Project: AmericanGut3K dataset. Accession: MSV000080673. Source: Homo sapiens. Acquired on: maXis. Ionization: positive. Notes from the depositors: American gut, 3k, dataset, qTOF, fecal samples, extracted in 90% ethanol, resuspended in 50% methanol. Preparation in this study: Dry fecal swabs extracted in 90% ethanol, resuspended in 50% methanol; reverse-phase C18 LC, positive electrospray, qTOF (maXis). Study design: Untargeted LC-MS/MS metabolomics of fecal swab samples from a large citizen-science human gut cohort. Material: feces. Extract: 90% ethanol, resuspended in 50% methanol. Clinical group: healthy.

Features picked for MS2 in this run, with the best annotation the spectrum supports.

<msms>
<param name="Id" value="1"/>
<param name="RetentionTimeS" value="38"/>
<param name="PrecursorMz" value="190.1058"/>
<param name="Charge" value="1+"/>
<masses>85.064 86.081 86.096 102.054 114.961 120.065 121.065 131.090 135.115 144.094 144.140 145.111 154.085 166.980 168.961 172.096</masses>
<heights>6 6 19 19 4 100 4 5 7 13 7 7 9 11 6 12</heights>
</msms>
Ion formula C8H16NO4+; adduct and structure open. Confidence 0.92.
Peak assignments: 85.064 C5H9O+; 86.096 C5H12N+; 102.054 C4H8NO2+ loss of C4H8O2; 120.065 C4H10NO3+ loss of C4H6O; 154.085 C8H12NO2+ loss of 2 H2O; 172.096 C8H14NO3+ loss of H2O

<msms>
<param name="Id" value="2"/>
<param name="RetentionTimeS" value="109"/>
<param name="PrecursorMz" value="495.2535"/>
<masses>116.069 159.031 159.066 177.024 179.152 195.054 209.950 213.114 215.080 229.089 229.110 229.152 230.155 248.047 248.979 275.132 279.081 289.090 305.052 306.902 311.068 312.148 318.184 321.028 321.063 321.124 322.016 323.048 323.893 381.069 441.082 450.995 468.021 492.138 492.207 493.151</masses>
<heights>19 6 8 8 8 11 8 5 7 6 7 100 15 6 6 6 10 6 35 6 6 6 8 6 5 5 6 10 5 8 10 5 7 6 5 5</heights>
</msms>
No annotation.

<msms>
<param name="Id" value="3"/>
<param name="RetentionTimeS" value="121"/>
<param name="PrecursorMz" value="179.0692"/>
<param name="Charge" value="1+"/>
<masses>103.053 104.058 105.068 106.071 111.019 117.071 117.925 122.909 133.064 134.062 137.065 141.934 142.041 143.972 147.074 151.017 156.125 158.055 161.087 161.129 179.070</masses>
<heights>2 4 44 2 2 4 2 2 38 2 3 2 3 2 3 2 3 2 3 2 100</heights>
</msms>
Ion C10H11O3+, likely [M+H]+ of C10H10O3; structure open. Confidence 0.92.
Peak assignments: 103.053 C8H7+ loss of C2H4O3; 105.068 C8H9+ loss of C2H2O3; 133.064 C9H9O+ loss of CH2O2; 179.070 precursor
Possible structures for C10H10O3 [M+H]+ (probability): Coniferyl aldehyde, COc1cc(C=CC=O)ccc1O: 0.13; other: 0.87

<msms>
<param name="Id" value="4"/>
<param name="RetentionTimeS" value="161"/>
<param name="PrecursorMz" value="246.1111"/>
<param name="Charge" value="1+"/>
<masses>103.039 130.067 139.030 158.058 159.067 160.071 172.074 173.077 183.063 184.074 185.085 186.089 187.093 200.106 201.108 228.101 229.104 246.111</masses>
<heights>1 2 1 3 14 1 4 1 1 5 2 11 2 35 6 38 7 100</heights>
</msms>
Ion formula C14H16NO3+; adduct and structure open. Confidence 1.00.
Peak assignments: 159.067 C10H9NO+•; 172.074 C11H10NO+ loss of C3H6O2; 184.074 C12H10NO+ loss of C2H6O2; 186.089 C12H12NO+ loss of C2H4O2; 200.106 C13H14NO+ loss of CH2O2; 228.101 C14H14NO2+ loss of H2O; 246.111 precursor

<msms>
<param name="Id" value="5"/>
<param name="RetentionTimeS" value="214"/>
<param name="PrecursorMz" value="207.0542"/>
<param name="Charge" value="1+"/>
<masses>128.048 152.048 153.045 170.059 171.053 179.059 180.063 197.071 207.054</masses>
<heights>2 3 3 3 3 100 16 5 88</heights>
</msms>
Ion formula C13H7N2O+; adduct and structure open. Confidence 1.00.
Peak assignments: 179.059 C12H7N2+ loss of CO; 207.054 precursor

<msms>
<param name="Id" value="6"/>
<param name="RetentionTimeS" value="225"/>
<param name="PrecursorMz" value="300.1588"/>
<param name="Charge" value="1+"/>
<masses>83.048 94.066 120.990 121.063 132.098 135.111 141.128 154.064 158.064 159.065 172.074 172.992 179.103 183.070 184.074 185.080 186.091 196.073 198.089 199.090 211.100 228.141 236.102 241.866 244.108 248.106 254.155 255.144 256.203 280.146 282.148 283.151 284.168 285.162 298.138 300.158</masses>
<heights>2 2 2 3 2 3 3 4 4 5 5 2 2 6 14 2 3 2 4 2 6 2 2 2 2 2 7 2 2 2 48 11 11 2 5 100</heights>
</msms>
Ion formula C18H22NO3+; adduct and structure open. Confidence 0.92.
Peak assignments: 83.048 C5H7O+; 154.064 C11H8N+; 172.074 C11H10NO+; 184.074 C12H10NO+; 198.089 C13H12NO+; 282.148 C18H20NO2+ loss of H2O; 300.158 precursor

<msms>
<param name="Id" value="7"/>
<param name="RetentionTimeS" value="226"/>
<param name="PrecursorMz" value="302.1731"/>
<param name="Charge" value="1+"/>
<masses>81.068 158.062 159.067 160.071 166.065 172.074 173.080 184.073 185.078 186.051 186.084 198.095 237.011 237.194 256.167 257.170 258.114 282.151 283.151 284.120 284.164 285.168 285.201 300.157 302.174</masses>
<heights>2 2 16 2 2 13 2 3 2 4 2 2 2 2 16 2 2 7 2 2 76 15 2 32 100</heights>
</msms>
Ion C18H24NO3+, likely [M+H]+ of C18H23NO3; structure open. Confidence 0.98.
Peak assignments: 159.067 C10H9NO+•; 172.074 C11H10NO+; 184.073 C12H10NO+; 256.167 C17H22NO+ loss of CH2O2; 284.164 C18H22NO2+ loss of H2O; 302.174 precursor

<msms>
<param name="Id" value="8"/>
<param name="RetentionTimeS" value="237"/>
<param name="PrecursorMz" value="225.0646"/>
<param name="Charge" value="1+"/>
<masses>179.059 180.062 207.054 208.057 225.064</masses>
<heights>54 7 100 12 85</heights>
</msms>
Ion formula C13H9N2O2+; adduct and structure open. Confidence 1.00.
Peak assignments: 179.059 C12H7N2+ loss of CH2O2; 207.054 C13H7N2O+ loss of H2O; 225.064 precursor
